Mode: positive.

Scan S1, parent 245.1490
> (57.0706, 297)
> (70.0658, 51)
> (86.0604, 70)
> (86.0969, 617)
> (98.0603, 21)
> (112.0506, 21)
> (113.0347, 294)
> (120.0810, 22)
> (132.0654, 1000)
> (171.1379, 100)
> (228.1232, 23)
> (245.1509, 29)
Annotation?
Peaks explained: 132.0654 C5H10NO3+, 86.0969 C5H12N+. Likely formula C11H20N2O4 ([M+H]+, ion C11H21N2O4+). Estimated probability 0.97. Elutes at 316 s. Collision energy 30.
Candidates for C11H20N2O4 [M+H]+, with the chance of each: CC(C)CC(N)C(=O)N1CC(O)CC1C(=O)O 14% | isoleucyl-hydroxyproline, CCC(C)C(N)C(=O)N1CC(O)CC1C(=O)O 10% | none of these 76%

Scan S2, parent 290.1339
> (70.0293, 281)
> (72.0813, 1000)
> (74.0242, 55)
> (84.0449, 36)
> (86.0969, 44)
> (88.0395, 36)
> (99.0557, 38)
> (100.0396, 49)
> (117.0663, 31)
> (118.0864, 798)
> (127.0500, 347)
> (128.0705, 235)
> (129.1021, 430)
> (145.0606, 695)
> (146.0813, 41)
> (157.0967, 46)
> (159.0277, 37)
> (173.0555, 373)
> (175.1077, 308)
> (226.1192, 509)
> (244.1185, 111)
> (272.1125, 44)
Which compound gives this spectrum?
Fragments: 226.1192 C10H16N3O3+, 173.0555 C6H9N2O4+, 145.0606 C5H9N2O3+, 129.1021 C6H13N2O+, 118.0864 C5H12NO2+, 72.0813 C4H10N+. Likely formula C11H19N3O6 ([M+H]+, ion C11H20N3O6+). Estimated probability 0.98. Elutes at 318 s. Collision energy 30.
Candidates for C11H19N3O6 [M+H]+, with the chance of each: Asp-Gly-Val, CC(C)C(NC(=O)CNC(=O)C(N)CC(=O)O)C(=O)O 14% | CC(C)C(NC(=O)CNC(=O)CC(N)C(=O)O)C(=O)O (in silico) 4% | none of these 82%

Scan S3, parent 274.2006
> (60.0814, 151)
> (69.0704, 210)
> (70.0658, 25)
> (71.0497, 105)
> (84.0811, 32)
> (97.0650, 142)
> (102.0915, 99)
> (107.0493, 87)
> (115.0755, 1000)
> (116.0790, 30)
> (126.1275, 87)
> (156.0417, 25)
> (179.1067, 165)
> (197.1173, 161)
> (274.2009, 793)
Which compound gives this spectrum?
Fragments: 115.0755 C6H11O2+, 69.0704 C5H9+. Composition C14H28NO4+; not identified further. Estimated probability 0.94. Elutes at 321 s. Collision energy 30.

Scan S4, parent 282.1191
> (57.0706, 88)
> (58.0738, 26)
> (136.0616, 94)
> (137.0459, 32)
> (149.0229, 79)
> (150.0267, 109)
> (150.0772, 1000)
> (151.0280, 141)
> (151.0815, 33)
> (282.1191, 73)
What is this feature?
Assigned ions: 149.0229 C8H5O3+, 57.0706 C4H9+. Composition C11H16N5O4+; not identified further. Estimated probability 1.00. Elutes at 331 s. Collision energy 30.

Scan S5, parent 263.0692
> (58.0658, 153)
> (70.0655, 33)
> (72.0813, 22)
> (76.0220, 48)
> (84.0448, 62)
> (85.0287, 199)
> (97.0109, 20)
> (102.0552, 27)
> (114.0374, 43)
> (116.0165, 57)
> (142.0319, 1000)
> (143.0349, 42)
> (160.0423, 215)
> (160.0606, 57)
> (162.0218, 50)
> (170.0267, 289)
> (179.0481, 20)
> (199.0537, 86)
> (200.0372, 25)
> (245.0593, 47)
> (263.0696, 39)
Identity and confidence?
Fragments: 199.0537 C8H11N2O2S+, 170.0267 C7H8NO2S+, 160.0423 C6H10NO2S+, 142.0319 C6H8NOS+, 85.0287 C4H5O2+, 58.0658 C3H8N+. Likely formula C9H14N2O5S ([M+H]+, ion C9H15N2O5S+). Estimated probability 0.84. Elutes at 335 s. Collision energy 30.
Candidates for C9H14N2O5S [M+H]+, with the chance of each: O=CCCC(=O)NC(CS)C(=O)NCC(=O)O (in silico) 20% | none of these 80%

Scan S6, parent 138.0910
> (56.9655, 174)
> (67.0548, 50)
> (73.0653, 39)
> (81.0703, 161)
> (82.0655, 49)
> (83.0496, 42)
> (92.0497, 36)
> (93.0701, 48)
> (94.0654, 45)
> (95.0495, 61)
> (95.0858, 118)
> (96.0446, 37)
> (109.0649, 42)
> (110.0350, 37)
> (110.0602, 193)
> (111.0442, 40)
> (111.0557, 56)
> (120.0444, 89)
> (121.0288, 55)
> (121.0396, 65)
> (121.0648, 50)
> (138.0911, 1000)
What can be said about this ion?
Peaks explained: 110.0602 C6H8NO+, 81.0703 C6H9+. Composition C8H12NO+; not identified further. Estimated probability 0.93. Elutes at 339 s. Collision energy 30.
Candidates for C8H11NO [M+H]+, with the chance of each: Tyramine, NCCc1ccc(O)cc1 8% | 4-Methoxybenzylamine, COc1ccc(CN)cc1 3% | none of these 89%

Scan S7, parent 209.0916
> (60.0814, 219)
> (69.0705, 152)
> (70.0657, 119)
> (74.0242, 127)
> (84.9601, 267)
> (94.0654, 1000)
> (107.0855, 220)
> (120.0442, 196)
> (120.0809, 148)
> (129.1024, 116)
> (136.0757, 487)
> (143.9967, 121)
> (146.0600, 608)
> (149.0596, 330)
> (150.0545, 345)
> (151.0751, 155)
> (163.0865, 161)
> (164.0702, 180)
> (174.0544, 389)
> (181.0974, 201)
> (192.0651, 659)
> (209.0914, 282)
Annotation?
Fragment formulas: 192.0651 C10H10NO3+, 146.0600 C9H8NO+, 94.0654 C6H8N+. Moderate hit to Kynurenine, Nc1ccccc1C(=O)CC(N)C(=O)O; C10H12N2O3 as [M+H]+. The formula is firmer than the structure. Elutes at 341 s. Collision energy 30.

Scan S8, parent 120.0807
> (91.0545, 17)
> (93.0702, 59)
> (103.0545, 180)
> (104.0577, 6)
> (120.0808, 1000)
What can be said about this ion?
Fragments: 103.0545 C8H7+, 93.0702 C7H9+. Composition C8H10N+; not identified further. Estimated probability 1.00. Elutes at 342 s. Collision energy 30.

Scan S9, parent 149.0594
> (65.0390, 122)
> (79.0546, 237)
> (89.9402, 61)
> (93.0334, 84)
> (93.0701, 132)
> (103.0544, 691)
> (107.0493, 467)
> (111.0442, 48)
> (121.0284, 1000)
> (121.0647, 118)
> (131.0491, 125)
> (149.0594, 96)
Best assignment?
Assigned ions: 121.0284 C7H5O2+, 107.0493 C7H7O+, 103.0544 C8H7+, 79.0546 C6H7+. Composition C9H9O2+; not identified further. Estimated probability 1.00. Elutes at 342 s. Collision energy 30.

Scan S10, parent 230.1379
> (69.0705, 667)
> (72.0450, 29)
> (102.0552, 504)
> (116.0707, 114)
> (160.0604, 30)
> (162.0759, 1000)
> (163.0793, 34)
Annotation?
Fragments: 162.0759 C6H12NO4+, 69.0705 C5H9+. Composition C11H20NO4+; not identified further. Estimated probability 0.99. Elutes at 346 s. Collision energy 30.

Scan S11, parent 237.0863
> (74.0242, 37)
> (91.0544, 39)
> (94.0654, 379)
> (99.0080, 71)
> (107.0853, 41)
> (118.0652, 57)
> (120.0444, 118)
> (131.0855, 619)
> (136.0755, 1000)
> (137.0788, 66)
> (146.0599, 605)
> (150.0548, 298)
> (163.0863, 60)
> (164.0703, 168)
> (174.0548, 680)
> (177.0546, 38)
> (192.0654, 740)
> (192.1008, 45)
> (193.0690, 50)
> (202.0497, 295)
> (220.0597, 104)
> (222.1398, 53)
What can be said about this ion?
Assigned ions: 192.0654 C10H10NO3+, 174.0548 C10H8NO2+, 136.0755 C8H10NO+. Formula C11H12N2O4, ion [M+H]+. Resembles Formylkynurenine (NC(CC(=O)c1ccccc1NC=O)C(=O)O) but not peak for peak; possibly an isomer. Elutes at 347 s. Collision energy 30.

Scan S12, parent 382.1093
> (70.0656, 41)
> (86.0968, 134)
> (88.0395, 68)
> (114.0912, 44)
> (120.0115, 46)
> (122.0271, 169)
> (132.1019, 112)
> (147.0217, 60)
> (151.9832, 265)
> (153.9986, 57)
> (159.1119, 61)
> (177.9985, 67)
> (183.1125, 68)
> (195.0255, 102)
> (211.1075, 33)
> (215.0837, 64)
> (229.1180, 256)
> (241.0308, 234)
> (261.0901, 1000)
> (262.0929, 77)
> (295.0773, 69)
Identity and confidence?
Fragment formulas: 261.0901 C10H17N2O4S+, 229.1180 C10H17N2O4+, 151.9832 C3H6NO2S2+. Likely formula C13H23N3O6S2 ([M+H]+, ion C13H24N3O6S2+). Likely class: Carboxylic acids and derivatives. Estimated probability 0.97. Elutes at 350 s. Collision energy 30.

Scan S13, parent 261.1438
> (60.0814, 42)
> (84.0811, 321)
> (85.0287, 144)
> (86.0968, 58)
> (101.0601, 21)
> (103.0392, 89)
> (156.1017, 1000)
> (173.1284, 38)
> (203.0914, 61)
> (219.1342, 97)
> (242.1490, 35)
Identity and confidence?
Fragment formulas: 156.1017 C8H14NO2+, 85.0287 C4H5O2+, 84.0811 C5H10N+. Likely formula C11H20N2O5 ([M+H]+, ion C11H21N2O5+). Estimated probability 0.98. Elutes at 350 s. Collision energy 30.
Candidates for C11H20N2O5 [M+H]+, with the chance of each: CC(=O)NC(CCCCNC(C)C(=O)O)C(=O)O 7% | CC(=O)NC(CCCCNC(=O)C(C)O)C(=O)O (in silico) 3% | none of these 90%

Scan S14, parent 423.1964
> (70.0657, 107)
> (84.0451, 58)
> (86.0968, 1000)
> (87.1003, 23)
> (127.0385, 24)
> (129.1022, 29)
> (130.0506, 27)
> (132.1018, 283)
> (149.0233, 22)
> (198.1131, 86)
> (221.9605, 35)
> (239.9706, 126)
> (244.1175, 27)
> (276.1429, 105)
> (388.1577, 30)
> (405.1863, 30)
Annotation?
Likely formula C17H30N2O10 ([M+H]+, ion C17H31N2O10+). Likely class: Carboxylic acids and derivatives. Estimated probability 0.92. Elutes at 350 s. Collision energy 30.

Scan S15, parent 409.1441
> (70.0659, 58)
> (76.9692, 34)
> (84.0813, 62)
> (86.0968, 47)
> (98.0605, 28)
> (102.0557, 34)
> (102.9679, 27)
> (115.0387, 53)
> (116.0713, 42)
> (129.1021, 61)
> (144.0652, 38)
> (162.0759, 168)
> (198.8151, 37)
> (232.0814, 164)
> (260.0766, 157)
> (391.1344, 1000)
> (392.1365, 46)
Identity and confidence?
Main product ions: 391.1344 C15H23N2O10+, 162.0759 C6H12NO4+. Formula only (level 4): C15H24N2O11, [M+H]+. Elutes at 351 s. Collision energy 30.

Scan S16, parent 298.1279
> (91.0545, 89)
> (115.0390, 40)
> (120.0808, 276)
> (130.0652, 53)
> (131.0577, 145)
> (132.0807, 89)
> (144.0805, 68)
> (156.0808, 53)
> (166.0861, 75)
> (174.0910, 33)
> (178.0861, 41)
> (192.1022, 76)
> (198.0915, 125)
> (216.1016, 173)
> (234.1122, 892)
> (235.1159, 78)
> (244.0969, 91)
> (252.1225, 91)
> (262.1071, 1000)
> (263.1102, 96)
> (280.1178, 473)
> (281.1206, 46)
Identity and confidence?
Main product ions: 280.1178 C14H18NO5+, 262.1071 C14H16NO4+, 234.1122 C13H16NO3+, 216.1016 C13H14NO2+, 198.0915 C13H12NO+, 120.0808 C8H10N+. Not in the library, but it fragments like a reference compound (O=CC(NC(Cc1ccccc1)C(=O)O)C(O)C(O)C(O)CO) offset by -30.0106 = -CH2O. That gives C14H19NO6 ([M+H]+). The scaffold is a hypothesis. Elutes at 354 s. Collision energy 30.

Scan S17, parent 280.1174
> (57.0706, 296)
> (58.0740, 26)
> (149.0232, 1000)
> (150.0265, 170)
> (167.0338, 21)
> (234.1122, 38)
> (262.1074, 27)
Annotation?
Fragment formulas: 149.0232 C8H5O3+, 57.0706 C4H9+. Composition C14H18NO5+; not identified further. Estimated probability 0.99. Elutes at 356 s. Collision energy 30.

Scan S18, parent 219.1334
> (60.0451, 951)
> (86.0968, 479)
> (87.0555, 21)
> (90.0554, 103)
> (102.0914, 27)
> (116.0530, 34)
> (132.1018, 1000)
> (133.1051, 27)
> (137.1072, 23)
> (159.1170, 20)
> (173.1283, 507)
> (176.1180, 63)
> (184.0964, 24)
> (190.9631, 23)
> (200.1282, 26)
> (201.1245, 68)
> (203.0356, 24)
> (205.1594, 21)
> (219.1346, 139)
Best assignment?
Serylleucine, C9H18N2O4, [M+H]+, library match (level 2). SMILES O=C(NC(CC(C)C)C(=O)O)C(N)CO Regioisomers cannot be ruled out by MS2. Elutes at 357 s. Collision energy 30.

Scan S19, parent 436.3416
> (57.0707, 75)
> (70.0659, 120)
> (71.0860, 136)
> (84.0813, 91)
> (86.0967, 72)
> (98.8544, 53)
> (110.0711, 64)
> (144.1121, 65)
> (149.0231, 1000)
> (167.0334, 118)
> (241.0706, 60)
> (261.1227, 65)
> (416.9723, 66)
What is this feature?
Likely formula C26H42O4 ([M+NH4]+, ion C26H46NO4+). Estimated probability 0.97. Elutes at 357 s. Collision energy 30.

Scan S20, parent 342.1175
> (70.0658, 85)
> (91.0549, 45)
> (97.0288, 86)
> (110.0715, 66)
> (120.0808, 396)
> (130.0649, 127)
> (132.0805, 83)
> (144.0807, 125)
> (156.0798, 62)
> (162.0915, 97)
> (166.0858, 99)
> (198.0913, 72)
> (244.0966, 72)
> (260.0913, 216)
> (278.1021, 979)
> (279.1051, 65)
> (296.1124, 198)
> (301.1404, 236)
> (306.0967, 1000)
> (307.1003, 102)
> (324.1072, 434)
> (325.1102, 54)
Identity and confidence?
Main product ions: 306.0967 C15H16NO6+, 296.1124 C14H18NO6+, 278.1021 C14H16NO5+, 260.0913 C14H14NO4+, 130.0649 C9H8N+, 120.0808 C8H10N+. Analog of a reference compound (O=CC(NC(Cc1ccccc1)C(=O)O)C(O)C(O)C(O)CO); mass difference +13.9793, +O -H2. So [M+H]+ of C15H19NO8. Treat the relationship as a lead only. Elutes at 359 s. Collision energy 30.

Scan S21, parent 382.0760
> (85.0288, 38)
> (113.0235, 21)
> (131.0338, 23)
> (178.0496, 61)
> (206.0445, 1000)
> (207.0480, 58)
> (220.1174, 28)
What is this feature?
Fragments: 206.0445 C10H8NO4+, 178.0496 C9H8NO3+. Composition C16H16NO10+; not identified further. Estimated probability 1.00. Elutes at 360 s. Collision energy 30.

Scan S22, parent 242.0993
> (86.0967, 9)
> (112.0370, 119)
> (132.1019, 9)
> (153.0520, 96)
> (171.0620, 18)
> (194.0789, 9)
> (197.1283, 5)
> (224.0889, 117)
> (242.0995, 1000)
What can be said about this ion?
The precursor loses H2O (water) to 224.0889. [M+Na]+, C9H17NO5, CC(C)(CO)C(O)C(=O)NCCC(=O)O, pantothenic acid [level 2] No standard was run, so an isomer is possible. Elutes at 362 s. Collision energy 30.

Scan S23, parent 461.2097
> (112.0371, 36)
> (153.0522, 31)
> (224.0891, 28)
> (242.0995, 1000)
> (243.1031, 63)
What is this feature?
Composition C18H34N2NaO10+; not identified further. Estimated probability 0.97. Elutes at 362 s. Collision energy 30.

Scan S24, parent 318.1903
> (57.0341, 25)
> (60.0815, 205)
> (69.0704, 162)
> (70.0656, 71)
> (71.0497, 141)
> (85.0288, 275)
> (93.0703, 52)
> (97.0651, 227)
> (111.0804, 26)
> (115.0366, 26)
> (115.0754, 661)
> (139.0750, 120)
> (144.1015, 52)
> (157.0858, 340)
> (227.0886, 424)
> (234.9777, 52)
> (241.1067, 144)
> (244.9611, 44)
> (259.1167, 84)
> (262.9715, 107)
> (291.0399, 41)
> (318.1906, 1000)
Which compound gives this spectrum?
Main product ions: 157.0858 C8H13O3+, 115.0754 C6H11O2+, 97.0651 C6H9O+, 85.0288 C4H5O2+, 69.0704 C5H9+, 60.0815 C3H10N+. Lipid: CAR 8:1;O2 (C15H27NO6, [M+H]+). Elutes at 365 s. Collision energy 30.

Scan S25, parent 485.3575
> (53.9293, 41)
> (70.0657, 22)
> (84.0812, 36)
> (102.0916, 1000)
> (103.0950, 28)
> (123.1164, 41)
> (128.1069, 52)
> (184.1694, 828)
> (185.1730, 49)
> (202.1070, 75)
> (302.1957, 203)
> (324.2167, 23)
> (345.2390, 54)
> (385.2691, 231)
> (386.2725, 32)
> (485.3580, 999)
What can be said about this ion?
Peaks explained: 184.1694 C11H22NO+, 102.0916 C5H12NO+. Likely formula C26H48N2O6 ([M+H]+, ion C26H49N2O6+). Estimated probability 0.99. Elutes at 365 s. Collision energy 30.
Candidates for C26H48N2O6 [M+H]+, with the chance of each: CC1(C)CC(OC(=O)CCC(=O)OC2CC(C)(C)N(CCO)C(C)(C)C2)CC(C)(C)N1CCO 49% | CCON1C(C)(C)CC(OC(=O)CCC(=O)OC2CC(C)(C)N(OCC)C(C)(C)C2)CC1(C)C 5% | none of these 46%

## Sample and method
Species: Mus musculus
Instrument: Thermo Q Exactive Orbitrap
Study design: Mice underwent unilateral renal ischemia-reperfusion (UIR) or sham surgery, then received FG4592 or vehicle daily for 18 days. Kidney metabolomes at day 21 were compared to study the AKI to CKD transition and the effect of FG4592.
Method: positive mode
Time: day 21 after surgery
Strain: C57BL/6
Material: kidney
Treatment: sham surgery
Dataset: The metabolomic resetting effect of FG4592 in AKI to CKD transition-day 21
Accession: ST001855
